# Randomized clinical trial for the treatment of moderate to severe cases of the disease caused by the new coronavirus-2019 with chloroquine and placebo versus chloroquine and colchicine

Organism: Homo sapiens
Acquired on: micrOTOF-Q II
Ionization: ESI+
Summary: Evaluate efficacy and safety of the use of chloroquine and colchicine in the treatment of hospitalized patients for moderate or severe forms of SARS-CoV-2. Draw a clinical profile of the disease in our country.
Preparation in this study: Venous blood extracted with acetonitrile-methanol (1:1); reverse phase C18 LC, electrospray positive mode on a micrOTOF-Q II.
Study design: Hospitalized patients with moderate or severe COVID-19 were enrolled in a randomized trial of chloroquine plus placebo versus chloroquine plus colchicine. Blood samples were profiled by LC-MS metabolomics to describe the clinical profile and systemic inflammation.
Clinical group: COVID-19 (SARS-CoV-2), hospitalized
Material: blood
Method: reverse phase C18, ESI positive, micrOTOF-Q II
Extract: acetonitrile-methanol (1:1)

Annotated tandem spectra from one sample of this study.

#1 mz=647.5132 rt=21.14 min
647.507 100 precursor
645.203 4
631.514 4
630.642 5
629.518 4
603.544 4
546.728 4
433.288 3
428.191 4
371.907 4
308.082 5
298.807 4
266.246 4 C17H32NO+
184.071 13 C5H15NO4P+
166.017 3
125.996 4
124.993 14
105.102 4 C4H13N2O+
ID: Fragments are those of a sphingomyelin. Mass fits SM 30:1;O2, C35H71N2O6P, as [M+H]+. Only the total of carbons and double bonds is known.

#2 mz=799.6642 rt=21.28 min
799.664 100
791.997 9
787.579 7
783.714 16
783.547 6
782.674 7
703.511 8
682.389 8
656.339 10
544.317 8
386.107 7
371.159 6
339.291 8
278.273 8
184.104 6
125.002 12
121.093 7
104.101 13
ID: No annotation.

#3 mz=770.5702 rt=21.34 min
770.564 95 precursor
768.563 25
753.246 7
720.461 9
711.516 8
658.143 6
631.551 5
630.559 69
629.545 100 C41H73O4+
627.528 25
310.300 5
185.081 6 C9H13O4+
137.136 6
119.091 7
104.112 8
95.080 5
93.069 6 C7H9+
91.045 6
ID: Fragments are those of a phosphatidylethanolamine. Mass fits PE 38:3, C43H80NO8P, as [M+H]+. Sum composition; the individual chains are not resolved.

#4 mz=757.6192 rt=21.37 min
757.614 100 precursor
754.643 1
754.540 1
754.371 1
740.522 1
739.609 4 C43H84N2O5P+ loss of H2O
697.393 1
679.400 1
481.990 1
366.775 1
185.080 1
184.075 13 C12H10NO+
169.078 1
124.998 14
107.086 1 C8H11+
105.122 1
104.106 9 C5H14NO+
98.982 1
ID: [M+H]+ of SM 38:2;O2, C43H85N2O6P (rule-based lipid annotation).

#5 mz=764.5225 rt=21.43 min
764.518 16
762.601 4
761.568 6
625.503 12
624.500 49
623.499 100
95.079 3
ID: Fragments are those of a phosphatidylethanolamine. Mass fits PE 38:6, C43H74NO8P, as [M+H]+.

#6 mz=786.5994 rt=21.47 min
786.599 100 precursor
185.076 1
184.074 12
124.997 7
104.104 2
98.982 1 H4O4P+
ID: PC 36:2, C44H84NO8P, [M+H]+; phosphatidylcholine by its class-specific fragments.

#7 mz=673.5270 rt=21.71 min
673.527 100 precursor
657.505 2
656.515 2
655.516 3 C37H72N2O5P+ loss of H2O
615.320 2
596.416 2
472.456 2
459.272 3
356.296 2 C24H38NO+
270.176 2
184.074 15
150.999 2
124.998 21
119.086 2 C9H11+
107.055 2
104.106 6 C5H14NO+
98.980 4
86.085 2
ID: [M+H]+ of SM 32:2;O2, C37H73N2O6P (rule-based lipid annotation). Only the total of carbons and double bonds is known.

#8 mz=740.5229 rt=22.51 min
740.518 11 precursor
601.508 9
600.503 46
599.502 100 C39H67O4+
313.261 7
ID: phosphatidylethanolamine; PE 36:4; C41H74NO8P; [M+H]+. Only the total of carbons and double bonds is known.

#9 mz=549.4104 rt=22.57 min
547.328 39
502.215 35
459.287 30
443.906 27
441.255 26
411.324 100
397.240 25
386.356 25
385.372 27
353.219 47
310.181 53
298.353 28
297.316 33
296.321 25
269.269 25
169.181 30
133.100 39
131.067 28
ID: No annotation.

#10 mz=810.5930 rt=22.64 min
810.590 79 precursor
806.533 9
795.661 17
713.615 9
628.518 10
627.523 54
601.499 9
527.339 11
526.331 18
478.331 15
293.032 9
264.263 15
185.075 12
184.072 100 C5H15NO4P+
125.996 17 CH5NO4P+
124.997 85
104.111 38
98.975 19
ID: Lipid: PC 38:4 (C46H84NO8P, [M+H]+). Sum composition; the individual chains are not resolved.

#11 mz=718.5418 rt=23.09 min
718.550 20
716.482 9
715.486 5
579.514 11 C33H72O5P+
578.518 42
577.516 100 C37H69O4+
575.485 8
ID: The ion is C39H77NO8P+.

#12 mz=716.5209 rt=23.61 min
716.520 8 precursor
577.510 13
576.505 48
575.500 100 C37H67O4+
ID: phosphatidylethanolamine; PE 34:2; C39H74NO8P; [M+H]+. Only the total of carbons and double bonds is known.
